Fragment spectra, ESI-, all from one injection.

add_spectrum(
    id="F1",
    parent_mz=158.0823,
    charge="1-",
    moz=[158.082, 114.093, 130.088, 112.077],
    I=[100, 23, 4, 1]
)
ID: Composition C7H12NO3-; not identified further. (p = 0.99).
Assigned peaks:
112.077 = C6H10NO-
114.093 = C6H12NO-
130.088 = C6H12NO2-
158.082 = C7H12NO3- (precursor)

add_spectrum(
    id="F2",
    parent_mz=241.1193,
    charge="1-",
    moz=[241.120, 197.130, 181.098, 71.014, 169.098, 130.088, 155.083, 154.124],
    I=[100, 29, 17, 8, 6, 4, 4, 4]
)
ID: Composition C11H17N2O4-; not identified further. (p = 1.00).
Assigned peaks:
71.014 = C3H3O2-
130.088 = C6H12NO2-
154.124 = C9H16NO-
155.083 = C7H11N2O2-
169.098 = C8H13N2O2-
181.098 = C9H13N2O2-
197.130 = C10H17N2O2-
241.120 = C11H17N2O4- (precursor)

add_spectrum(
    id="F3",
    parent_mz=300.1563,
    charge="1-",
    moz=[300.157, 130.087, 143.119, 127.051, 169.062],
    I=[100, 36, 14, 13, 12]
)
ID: Composition C13H22N3O5-; not identified further. (p = 1.00).
Assigned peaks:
127.051 = C5H7N2O2-
130.087 = C6H12NO2-
143.119 = C7H15N2O-
169.062 = C7H9N2O3-
300.157 = C13H22N3O5- (precursor)

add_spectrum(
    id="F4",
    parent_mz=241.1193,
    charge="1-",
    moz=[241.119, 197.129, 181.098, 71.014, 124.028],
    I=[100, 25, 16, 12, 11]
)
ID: Composition C11H17N2O4-; not identified further. (p = 1.00).
Assigned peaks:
71.014 = C3H3O2-
124.028 = C5H4N2O2-•
181.098 = C9H13N2O2-
197.129 = C10H17N2O2-
241.119 = C11H17N2O4- (precursor)

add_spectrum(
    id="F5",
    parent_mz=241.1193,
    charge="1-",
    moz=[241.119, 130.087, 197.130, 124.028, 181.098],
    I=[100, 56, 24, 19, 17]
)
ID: Composition C11H17N2O4-; not identified further. (p = 1.00).
Assigned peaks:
124.028 = C5H4N2O2-•
130.087 = C6H12NO2-
181.098 = C9H13N2O2-
197.130 = C10H17N2O2-
241.119 = C11H17N2O4- (precursor)

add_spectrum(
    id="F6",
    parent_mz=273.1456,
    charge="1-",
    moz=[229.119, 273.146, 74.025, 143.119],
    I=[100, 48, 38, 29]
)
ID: C12H21N2O5-; most likely C12H22N2O5 as [M-H]-. No structure assigned. (p = 1.00).
Ranked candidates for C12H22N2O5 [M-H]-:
CC(=O)NC(CC(C)C)C(=O)NC(C(=O)O)C(C)O (in silico) 0.07
CCC(C)C(NC(C)=O)C(=O)NC(C(=O)O)C(C)O (in silico) 0.04
2-(6-acetamidohexanoylamino)-3-hydroxybutanoic acid, CC(=O)NCCCCCC(=O)NC(C(=O)O)C(C)O 0.03
other 0.86
Assigned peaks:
74.025 = C2H4NO2-
143.119 = C7H15N2O-
229.119 = C10H17N2O4-
273.146 = C12H21N2O5- (precursor)

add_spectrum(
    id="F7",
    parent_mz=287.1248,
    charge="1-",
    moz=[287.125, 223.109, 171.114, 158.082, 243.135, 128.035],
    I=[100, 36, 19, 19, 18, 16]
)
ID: C12H19N2O6-; most likely C12H20N2O6 as [M-H]-. No structure assigned. (p = 0.96).
Assigned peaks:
128.035 = C5H6NO3-
158.082 = C7H12NO3-
171.114 = C8H15N2O2-
223.109 = C11H15N2O3-
243.135 = C11H19N2O4-
287.125 = C12H19N2O6- (precursor)

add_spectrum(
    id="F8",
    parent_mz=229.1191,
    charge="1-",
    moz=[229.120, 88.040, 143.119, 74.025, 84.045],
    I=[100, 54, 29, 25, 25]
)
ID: C10H17N2O4-; most likely C10H18N2O4 as [M-H]-. No structure assigned. (p = 0.99).
Ranked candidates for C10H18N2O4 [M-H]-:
2-[[(2S)-2-acetamido-4-methylpentanoyl]amino]acetic acid, CC(=O)NC(CC(C)C)C(=O)NCC(=O)O 0.24
other 0.76
Assigned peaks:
74.025 = C2H4NO2-
84.045 = C4H6NO-
88.040 = C3H6NO2-
143.119 = C7H15N2O-
229.120 = C10H17N2O4- (precursor)

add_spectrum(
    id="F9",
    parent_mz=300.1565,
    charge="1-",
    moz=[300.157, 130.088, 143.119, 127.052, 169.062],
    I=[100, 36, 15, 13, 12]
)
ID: Composition C13H22N3O5-; not identified further. (p = 1.00).
Assigned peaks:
127.052 = C5H7N2O2-
130.088 = C6H12NO2-
143.119 = C7H15N2O-
169.062 = C7H9N2O3-
300.157 = C13H22N3O5- (precursor)

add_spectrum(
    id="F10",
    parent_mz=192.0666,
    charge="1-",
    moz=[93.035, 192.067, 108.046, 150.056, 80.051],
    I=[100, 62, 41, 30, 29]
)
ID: C10H10NO3-; most likely C10H11NO3 as [M-H]-. No structure assigned. (p = 0.94).
Assigned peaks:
80.051 = C5H6N-
93.035 = C6H5O-
108.046 = C6H6NO-
150.056 = C8H8NO2-
192.067 = C10H10NO3- (precursor)

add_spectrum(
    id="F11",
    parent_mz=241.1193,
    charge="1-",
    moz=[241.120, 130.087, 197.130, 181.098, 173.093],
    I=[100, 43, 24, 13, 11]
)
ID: Composition C11H17N2O4-; not identified further. Class: Carboxylic acids and derivatives. (p = 0.99).
Assigned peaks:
130.087 = C6H12NO2-
173.093 = C7H13N2O3-
181.098 = C9H13N2O2-
197.130 = C10H17N2O2-
241.120 = C11H17N2O4- (precursor)

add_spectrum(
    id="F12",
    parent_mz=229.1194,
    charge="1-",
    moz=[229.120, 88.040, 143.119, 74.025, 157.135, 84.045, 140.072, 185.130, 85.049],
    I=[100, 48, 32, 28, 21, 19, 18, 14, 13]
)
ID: Composition C10H17N2O4-; not identified further. (p = 1.00).
Assigned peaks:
74.025 = C2H4NO2-
84.045 = C4H6NO-
88.040 = C3H6NO2-
140.072 = C7H10NO2-
143.119 = C7H15N2O-
157.135 = C8H17N2O-
185.130 = C9H17N2O2-
229.120 = C10H17N2O4- (precursor)

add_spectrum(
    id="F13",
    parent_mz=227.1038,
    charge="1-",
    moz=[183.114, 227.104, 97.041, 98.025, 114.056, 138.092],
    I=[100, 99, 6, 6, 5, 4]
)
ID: C10H15N2O4-; most likely C10H16N2O4 as [M-H]-. No structure assigned. Class: Carboxylic acids and derivatives. (p = 0.98).
Ranked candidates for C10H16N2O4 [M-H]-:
CC(C)CC1NC(=O)C(CC(=O)O)NC1=O 0.14
2-(5-butan-2-yl-3,6-dioxopiperazin-2-yl)acetic acid, CCC(C)C1NC(=O)C(CC(=O)O)NC1=O (in silico) 0.08
other 0.78
Assigned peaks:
97.041 = C4H5N2O-
98.025 = C4H4NO2-
114.056 = C5H8NO2-
138.092 = C8H12NO-
183.114 = C9H15N2O2-
227.104 = C10H15N2O4- (precursor)

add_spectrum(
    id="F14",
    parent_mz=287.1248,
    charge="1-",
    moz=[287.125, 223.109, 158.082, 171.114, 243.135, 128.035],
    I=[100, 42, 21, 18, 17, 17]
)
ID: C12H19N2O6-; most likely C12H20N2O6 as [M-H]-. No structure assigned. (p = 0.96).
Assigned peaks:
128.035 = C5H6NO3-
158.082 = C7H12NO3-
171.114 = C8H15N2O2-
223.109 = C11H15N2O3-
243.135 = C11H19N2O4-
287.125 = C12H19N2O6- (precursor)

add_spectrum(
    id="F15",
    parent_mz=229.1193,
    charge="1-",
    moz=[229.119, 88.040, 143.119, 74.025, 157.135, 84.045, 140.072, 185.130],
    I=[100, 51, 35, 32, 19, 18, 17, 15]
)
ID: Composition C10H17N2O4-; not identified further. (p = 1.00).
Assigned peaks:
74.025 = C2H4NO2-
84.045 = C4H6NO-
88.040 = C3H6NO2-
140.072 = C7H10NO2-
143.119 = C7H15N2O-
157.135 = C8H17N2O-
185.130 = C9H17N2O2-
229.119 = C10H17N2O4- (precursor)

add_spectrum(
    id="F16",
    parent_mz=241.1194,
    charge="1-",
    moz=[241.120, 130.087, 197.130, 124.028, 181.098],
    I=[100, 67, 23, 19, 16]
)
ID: Composition C11H17N2O4-; not identified further. (p = 1.00).
Assigned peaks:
124.028 = C5H4N2O2-•
130.087 = C6H12NO2-
181.098 = C9H13N2O2-
197.130 = C10H17N2O2-
241.120 = C11H17N2O4- (precursor)

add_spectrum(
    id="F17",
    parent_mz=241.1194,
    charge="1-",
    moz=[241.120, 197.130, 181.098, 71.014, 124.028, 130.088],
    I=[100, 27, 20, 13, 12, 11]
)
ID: Composition C11H17N2O4-; not identified further. (p = 1.00).
Assigned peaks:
71.014 = C3H3O2-
124.028 = C5H4N2O2-•
130.088 = C6H12NO2-
181.098 = C9H13N2O2-
197.130 = C10H17N2O2-
241.120 = C11H17N2O4- (precursor)

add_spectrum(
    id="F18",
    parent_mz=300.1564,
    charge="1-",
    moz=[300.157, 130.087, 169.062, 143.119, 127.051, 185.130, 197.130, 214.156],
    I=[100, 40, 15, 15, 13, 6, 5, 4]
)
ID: Composition C13H22N3O5-; not identified further. (p = 1.00).
Assigned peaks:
127.051 = C5H7N2O2-
130.087 = C6H12NO2-
143.119 = C7H15N2O-
169.062 = C7H9N2O3-
185.130 = C9H17N2O2-
197.130 = C10H17N2O2-
214.156 = C10H20N3O2-
300.157 = C13H22N3O5- (precursor)
